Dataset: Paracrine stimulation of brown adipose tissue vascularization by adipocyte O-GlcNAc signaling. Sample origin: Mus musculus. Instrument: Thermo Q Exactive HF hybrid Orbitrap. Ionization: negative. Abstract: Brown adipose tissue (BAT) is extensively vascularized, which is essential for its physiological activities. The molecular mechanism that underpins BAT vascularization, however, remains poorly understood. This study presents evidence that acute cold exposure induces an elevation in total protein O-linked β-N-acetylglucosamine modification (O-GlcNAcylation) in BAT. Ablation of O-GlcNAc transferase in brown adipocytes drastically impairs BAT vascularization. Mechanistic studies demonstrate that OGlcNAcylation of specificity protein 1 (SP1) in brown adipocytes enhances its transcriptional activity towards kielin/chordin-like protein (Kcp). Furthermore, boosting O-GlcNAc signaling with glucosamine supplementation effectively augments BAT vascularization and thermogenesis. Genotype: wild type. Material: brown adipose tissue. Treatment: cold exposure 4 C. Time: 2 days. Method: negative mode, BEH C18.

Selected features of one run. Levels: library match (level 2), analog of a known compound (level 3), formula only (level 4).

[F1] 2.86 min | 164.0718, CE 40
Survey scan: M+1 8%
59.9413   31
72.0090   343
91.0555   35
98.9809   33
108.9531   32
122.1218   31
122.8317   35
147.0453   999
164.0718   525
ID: Ion formula C9H10NO2-; adduct and structure open. Likely class: Carboxylic acids and derivatives. (p = 1.00).
Peaks:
- m/z 72.0090 C2H2NO2- (loss of C7H8)
- m/z 147.0453 C9H7O2- (loss of NH3)
- m/z 164.0718 C9H10NO2- precursor

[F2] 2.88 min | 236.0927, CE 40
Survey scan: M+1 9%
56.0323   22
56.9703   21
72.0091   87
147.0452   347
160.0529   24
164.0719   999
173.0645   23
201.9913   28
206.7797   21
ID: Ion C12H14NO4-, likely [M-H]- of C12H15NO4; structure open. Likely class: Carboxylic acids and derivatives. (p = 0.99).
Peaks:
- m/z 72.0091 C2H2NO2- (loss of C10H12O2)
- m/z 147.0452 C9H7O2- (loss of C3H7NO2)
- m/z 164.0719 C9H10NO2- (loss of C3H4O2)
Structure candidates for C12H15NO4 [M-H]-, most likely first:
- 2-(2-carboxyethylamino)-3-phenylpropanoic acid, O=C(O)CCNC(Cc1ccccc1)C(=O)O (in silico) 15%
- 3-hydroxypropionyl phenylalanine, O=C(CCO)NC(Cc1ccccc1)C(=O)O 4%
- something else 81%

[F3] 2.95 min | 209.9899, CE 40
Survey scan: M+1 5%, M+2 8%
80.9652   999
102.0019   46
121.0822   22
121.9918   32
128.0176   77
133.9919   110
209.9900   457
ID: Ion C5H8NO4S2-, likely [M-H]- of C5H9NO4S2; structure open. (p = 0.99).
Peaks:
- m/z 80.9652 HO3S- (loss of C5H7NOS)
- m/z 102.0019 C3H4NOS- (loss of C2H4O3S)
- m/z 128.0176 C5H6NOS- (loss of H2O3S)
- m/z 133.9919 C3H4NO3S- (loss of C2H4OS)
- m/z 209.9900 C5H8NO4S2- precursor

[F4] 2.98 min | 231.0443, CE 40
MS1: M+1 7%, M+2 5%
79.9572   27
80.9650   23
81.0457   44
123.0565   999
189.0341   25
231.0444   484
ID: Ion C8H11N2O4S-, likely [M-H]- of C8H12N2O4S; structure open. (p = 0.88).
Peaks:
- m/z 81.0457 C4H5N2- (loss of C4H6O4S)
- m/z 123.0565 C6H7N2O- (loss of C2H4O3S)
- m/z 231.0444 C8H11N2O4S- precursor
Structure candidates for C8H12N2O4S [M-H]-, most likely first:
- 2-(2,5-diaminophenoxy)ethanesulfonic acid, Nc1ccc(N)c(OCCS(=O)(=O)O)c1 17%
- 2-(3,4-diaminophenoxy)ethanesulfonic acid, Nc1ccc(OCCS(=O)(=O)O)cc1N 9%
- 2-(2,4-diaminophenoxy)ethanesulfonic acid, Nc1ccc(OCCS(=O)(=O)O)c(N)c1 6%
- O=C(NCCS(=O)(=O)O)C1C=CCN=C1 (in silico) 3%
- something else 65%

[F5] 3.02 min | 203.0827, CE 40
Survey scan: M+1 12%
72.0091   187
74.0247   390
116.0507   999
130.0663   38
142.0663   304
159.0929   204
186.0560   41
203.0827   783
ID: C11H12N2O2, seen as [M-H]-. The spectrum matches Tryptophan, NC(Cc1c[nH]c2ccccc12)C(=O)O (MSI level 2). A positional isomer or stereoisomer could give the same spectrum. Compound class: Indoles and derivatives.
Peaks:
- m/z 72.0091 C2H2NO2- (loss of C9H9N)
- m/z 74.0247 C2H4NO2- glycinate
- m/z 116.0507 C8H6N- (*c1c[nH]c2ccccc12)
- m/z 130.0663 C9H8N- (*Cc1c[nH]c2ccccc12)
- m/z 142.0663 C10H8N- (loss of CH3NO2)
- m/z 159.0929 C10H11N2- (loss of CO2)
- m/z 186.0560 C11H8NO2- (loss of NH3)
- m/z 203.0827 C11H11N2O2- precursor

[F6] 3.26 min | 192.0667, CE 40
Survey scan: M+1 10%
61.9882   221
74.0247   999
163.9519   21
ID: Ion formula C10H10NO3-; adduct and structure open. Likely class: Carboxylic acids and derivatives. (p = 1.00).
Peaks:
- m/z 74.0247 C2H4NO2- (loss of C8H6O)

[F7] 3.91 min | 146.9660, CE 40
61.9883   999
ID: No annotation.

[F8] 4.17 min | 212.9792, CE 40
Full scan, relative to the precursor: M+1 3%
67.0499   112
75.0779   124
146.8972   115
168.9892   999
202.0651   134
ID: PFBA, O=C(O)C(F)(F)C(F)(F)C(F)(F)F; C4HF7O2, [M-H]-. No standard was run. Likely class: Alkyl halides. (p = 0.90).
Peaks:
- m/z 168.9892 C3F7- (loss of CO2)
Structure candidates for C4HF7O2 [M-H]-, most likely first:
- PFBA, O=C(O)C(F)(F)C(F)(F)C(F)(F)F 90%
- something else 10%

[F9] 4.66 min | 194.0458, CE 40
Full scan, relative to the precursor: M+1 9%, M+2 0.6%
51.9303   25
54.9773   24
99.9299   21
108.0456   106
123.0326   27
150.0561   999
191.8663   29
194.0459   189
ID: Ion C9H8NO4-, likely [M-H]- of C9H9NO4; structure open. (p = 0.97).
Peaks:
- m/z 108.0456 C6H6NO- (loss of C3H2O3)
- m/z 150.0561 C8H8NO2- (loss of CO2)
- m/z 194.0459 C9H8NO4- precursor
Structure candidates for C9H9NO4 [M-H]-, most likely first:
- N-Acetyl Mesalazine, CC(=O)Nc1ccc(O)c(C(=O)O)c1 21%
- something else 79%

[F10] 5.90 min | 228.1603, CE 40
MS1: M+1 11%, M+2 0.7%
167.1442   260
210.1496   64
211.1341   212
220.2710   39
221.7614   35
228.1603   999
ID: Ion C12H22NO3-, likely [M-H]- of C12H23NO3; structure open. Likely class: Fatty Acyls. (p = 0.98).
Peaks:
- m/z 167.1442 C11H19O- (loss of CH3NO2)
- m/z 210.1496 C12H20NO2- (loss of H2O)
- m/z 211.1341 C12H19O3- (loss of NH3)
- m/z 228.1603 C12H22NO3- precursor
Structure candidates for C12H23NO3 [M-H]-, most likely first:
- 12-amino-12-oxododecanoic acid, NC(=O)CCCCCCCCCCC(=O)O (in silico) 12%
- something else 88%

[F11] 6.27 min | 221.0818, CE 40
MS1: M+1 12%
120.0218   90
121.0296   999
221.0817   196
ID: Ion C12H13O4-, likely [M-H]- of C12H14O4; structure open. (p = 1.00).
Peaks:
- m/z 121.0296 C7H5O2- (loss of C5H8O2)
- m/z 221.0817 C12H13O4- precursor

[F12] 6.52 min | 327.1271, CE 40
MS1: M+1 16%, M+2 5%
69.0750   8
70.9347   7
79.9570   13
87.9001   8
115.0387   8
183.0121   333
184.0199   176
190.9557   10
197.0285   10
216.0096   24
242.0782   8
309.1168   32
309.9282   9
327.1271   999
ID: Ion C16H23O5S-, likely [M-H]- of C16H24O5S; structure open. Likely class: Benzene and substituted derivatives. (p = 0.99).
Peaks:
- m/z 183.0121 C8H7O3S- (loss of C8H16O2)
- m/z 184.0199 C8H8O3S-•
- m/z 309.1168 C16H21O4S- (loss of H2O)
- m/z 327.1271 C16H23O5S- precursor
Structure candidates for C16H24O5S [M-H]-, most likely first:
- 9-(4-sulfophenyl)decanoic acid, CC(CCCCCCCC(=O)O)c1ccc(S(=O)(=O)O)cc1 46%
- something else 54%

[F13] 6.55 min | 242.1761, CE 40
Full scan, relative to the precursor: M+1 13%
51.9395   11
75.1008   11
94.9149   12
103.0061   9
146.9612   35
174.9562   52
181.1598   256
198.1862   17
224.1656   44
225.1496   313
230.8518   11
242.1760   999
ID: Ion C13H24NO3-, likely [M-H]- of C13H25NO3; structure open. Likely class: Fatty Acyls. (p = 0.98).
Peaks:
- m/z 181.1598 C12H21O- (loss of CH3NO2)
- m/z 198.1862 C12H24NO- (loss of CO2)
- m/z 224.1656 C13H22NO2- (loss of H2O)
- m/z 225.1496 C13H21O3- (loss of NH3)
- m/z 242.1760 C13H24NO3- precursor
Structure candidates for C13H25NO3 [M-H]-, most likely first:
- 13-amino-13-oxotridecanoic acid, NC(=O)CCCCCCCCCCCC(=O)O (in silico) 17%
- something else 83%

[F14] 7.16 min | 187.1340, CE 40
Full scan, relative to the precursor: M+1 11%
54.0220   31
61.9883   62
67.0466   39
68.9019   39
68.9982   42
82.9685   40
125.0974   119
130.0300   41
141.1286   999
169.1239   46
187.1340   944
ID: Ion formula C10H19O3-; adduct and structure open. (p = 1.00).
Peaks:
- m/z 68.9982 C3HO2- (loss of C7H18O)
- m/z 125.0974 C8H13O- (loss of C2H6O2)
- m/z 141.1286 C9H17O- (loss of CH2O2)
- m/z 169.1239 C10H17O2- (loss of H2O)
- m/z 187.1340 C10H19O3- precursor

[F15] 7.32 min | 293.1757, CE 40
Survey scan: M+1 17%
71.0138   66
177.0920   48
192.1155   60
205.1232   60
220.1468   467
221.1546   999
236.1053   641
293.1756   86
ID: Unassigned.

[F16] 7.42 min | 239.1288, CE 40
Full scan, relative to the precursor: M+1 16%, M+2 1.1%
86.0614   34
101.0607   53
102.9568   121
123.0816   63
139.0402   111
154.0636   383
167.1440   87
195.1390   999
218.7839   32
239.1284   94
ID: Ion C13H19O4-, likely [M-H]- of C13H20O4; structure open. (p = 0.97).
Peaks:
- m/z 101.0607 C5H9O2- (loss of C8H10O2)
- m/z 123.0816 C8H11O- (loss of C5H8O3)
- m/z 139.0402 C7H7O3- (loss of C6H12O)
- m/z 154.0636 C8H10O3-•
- m/z 167.1440 C11H19O- (loss of C2O3)
- m/z 195.1390 C12H19O2- (loss of CO2)
- m/z 239.1284 C13H19O4- precursor
Structure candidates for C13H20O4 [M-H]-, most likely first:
- CC(C)CC(=O)C1=C(O)C(CC(C)C)OC1=O 7%
- CC(C)(C)C(=O)C1(O)OC(=O)C=C1C(C)(C)C (in silico) 7%
- something else 86%

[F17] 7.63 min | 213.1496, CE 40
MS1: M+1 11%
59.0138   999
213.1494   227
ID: Ion formula C12H21O3-; adduct and structure open. (p = 0.94).
Peaks:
- m/z 59.0138 C2H3O2- (loss of C10H18O)
- m/z 213.1494 C12H21O3- precursor

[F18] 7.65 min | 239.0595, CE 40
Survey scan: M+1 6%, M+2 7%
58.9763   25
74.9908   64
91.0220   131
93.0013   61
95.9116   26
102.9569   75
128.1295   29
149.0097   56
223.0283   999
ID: Formula only (level 4): C8H16O6S, [M-H]-.
Peaks:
- m/z 74.9908 C2H3OS- (loss of C6H12O5)
- m/z 91.0220 C3H7OS- (loss of C5H8O5)
- m/z 93.0013 C2H5O2S- (loss of C6H10O4)
- m/z 149.0097 C4H5O6- (loss of C4H10S)
- m/z 223.0283 C7H11O6S- (loss of CH4)

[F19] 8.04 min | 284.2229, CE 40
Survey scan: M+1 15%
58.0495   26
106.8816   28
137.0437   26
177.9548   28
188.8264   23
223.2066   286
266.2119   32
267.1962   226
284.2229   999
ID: Ion C16H30NO3-, likely [M-H]- of C16H31NO3; structure open. (p = 0.98).
Peaks:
- m/z 223.2066 C15H27O- (loss of CH3NO2)
- m/z 266.2119 C16H28NO2- (loss of H2O)
- m/z 267.1962 C16H27O3- (loss of NH3)
- m/z 284.2229 C16H30NO3- precursor
Structure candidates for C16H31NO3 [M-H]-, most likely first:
- 16-amino-16-oxohexadecanoic acid, NC(=O)CCCCCCCCCCCCCCC(=O)O (in silico) 16%
- something else 84%

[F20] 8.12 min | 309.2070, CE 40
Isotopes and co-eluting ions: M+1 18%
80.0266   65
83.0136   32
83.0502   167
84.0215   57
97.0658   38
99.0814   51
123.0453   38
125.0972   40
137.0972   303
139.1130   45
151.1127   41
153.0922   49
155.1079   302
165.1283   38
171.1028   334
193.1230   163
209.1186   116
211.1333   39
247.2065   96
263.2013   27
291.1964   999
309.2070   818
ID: Ion formula C18H29O4-; adduct and structure open. (p = 1.00).
Peaks:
- m/z 83.0502 C5H7O-
- m/z 99.0814 C6H11O-
- m/z 137.0972 C9H13O- (loss of C9H16O3)
- m/z 139.1130 C9H15O- (loss of C9H14O3)
- m/z 151.1127 C10H15O- (loss of C8H14O3)
- m/z 153.0922 C9H13O2- (loss of C9H16O2)
- m/z 155.1079 C9H15O2- (loss of C9H14O2)
- m/z 171.1028 C9H15O3- (loss of C9H14O)
- m/z 193.1230 C12H17O2- (loss of C6H12O2)
- m/z 209.1186 C12H17O3- (loss of C6H12O)
- m/z 247.2065 C17H27O- (loss of CH2O3)
- m/z 291.1964 C18H27O3- (loss of H2O)
- m/z 309.2070 C18H29O4- precursor

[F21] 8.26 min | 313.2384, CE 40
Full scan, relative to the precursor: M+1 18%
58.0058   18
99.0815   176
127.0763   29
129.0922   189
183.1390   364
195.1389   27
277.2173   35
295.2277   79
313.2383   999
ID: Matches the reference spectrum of FA 18:1;O2: C18H34O4, ion [M-H]-. Class: fatty acid.
Peaks:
- m/z 99.0815 C6H11O-
- m/z 127.0763 C7H11O2- (loss of C11H22O2)
- m/z 129.0922 C7H13O2- (loss of C11H20O2)
- m/z 183.1390 C11H19O2- (loss of C7H14O2)
- m/z 195.1389 C12H19O2- (loss of C6H14O2)
- m/z 277.2173 C18H29O2- (loss of 2 H2O)
- m/z 295.2277 C18H31O3- (loss of H2O)
- m/z 313.2383 C18H33O4- precursor

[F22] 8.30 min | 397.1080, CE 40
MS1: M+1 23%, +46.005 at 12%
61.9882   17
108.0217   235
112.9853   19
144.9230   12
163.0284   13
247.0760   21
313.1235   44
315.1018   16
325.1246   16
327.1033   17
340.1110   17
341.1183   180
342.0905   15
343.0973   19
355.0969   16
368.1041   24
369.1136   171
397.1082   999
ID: Ion C25H17O5-, likely [M-H]- of C25H18O5; structure open. (p = 0.78).
Peaks:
- m/z 108.0217 C6H4O2-•
- m/z 247.0760 C17H11O2- (loss of C8H6O3)
- m/z 313.1235 C22H17O2- (loss of C3O3)
- m/z 315.1018 C21H15O3- (loss of C4H2O2)
- m/z 325.1246 C23H17O2- (loss of C2O3)
- m/z 327.1033 C22H15O3- (loss of C3H2O2)
- m/z 341.1183 C23H17O3- (loss of C2O2)
- m/z 343.0973 C22H15O4- (loss of C3H2O)
- m/z 355.0969 C23H15O4- (loss of C2H2O)
- m/z 368.1041 C24H16O4-•
- m/z 369.1136 C24H17O4- (loss of CO)
- m/z 397.1082 C25H17O5- precursor
Structure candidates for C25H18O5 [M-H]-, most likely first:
- bis[4-(4-hydroxyphenoxy)phenyl]methanone, O=C(c1ccc(Oc2ccc(O)cc2)cc1)c1ccc(Oc2ccc(O)cc2)cc1 25%
- something else 75%

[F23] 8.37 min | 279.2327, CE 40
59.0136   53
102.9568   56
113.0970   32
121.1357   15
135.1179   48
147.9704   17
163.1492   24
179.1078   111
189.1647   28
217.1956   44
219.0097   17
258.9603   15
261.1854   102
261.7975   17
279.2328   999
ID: Ion C18H31O2-, likely [M-H]- of C18H32O2; structure open. (p = 0.94).
Peaks:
- m/z 59.0136 C2H3O2-
- m/z 113.0970 C7H13O- (loss of C11H18O)
- m/z 135.1179 C10H15- (loss of C8H16O2)
- m/z 163.1492 C12H19- (loss of C6H12O2)
- m/z 179.1078 C11H15O2- (loss of C7H16)
- m/z 189.1647 C14H21- (loss of C4H10O2)
- m/z 217.1956 C16H25- (loss of C2H6O2)
- m/z 279.2328 C18H31O2- precursor

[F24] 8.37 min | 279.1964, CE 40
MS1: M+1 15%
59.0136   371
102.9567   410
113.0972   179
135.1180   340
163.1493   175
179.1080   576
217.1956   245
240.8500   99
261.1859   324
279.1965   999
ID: FA 17:3;O, C17H28O3, [M-H]- (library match).
Peaks:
- m/z 59.0136 C2H3O2-
- m/z 113.0972 C7H13O- (loss of C10H14O2)
- m/z 135.1180 C10H15- (loss of C7H12O3)
- m/z 163.1493 C12H19- (loss of C5H8O3)
- m/z 179.1080 C11H15O2- (loss of C6H12O)
- m/z 217.1956 C16H25- (loss of CH2O3)
- m/z 261.1859 C17H25O2- (loss of H2O)
- m/z 279.1965 C17H27O3- precursor

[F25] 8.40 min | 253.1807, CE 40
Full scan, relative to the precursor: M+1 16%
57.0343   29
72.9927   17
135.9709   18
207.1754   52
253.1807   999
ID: Ion formula C15H25O3-; adduct and structure open. (p = 0.99).
Peaks:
- m/z 57.0343 C3H5O- (loss of C12H20O2)
- m/z 72.9927 C2HO3- (loss of C13H24)
- m/z 207.1754 C14H23O- (loss of CH2O2)
- m/z 253.1807 C15H25O3- precursor
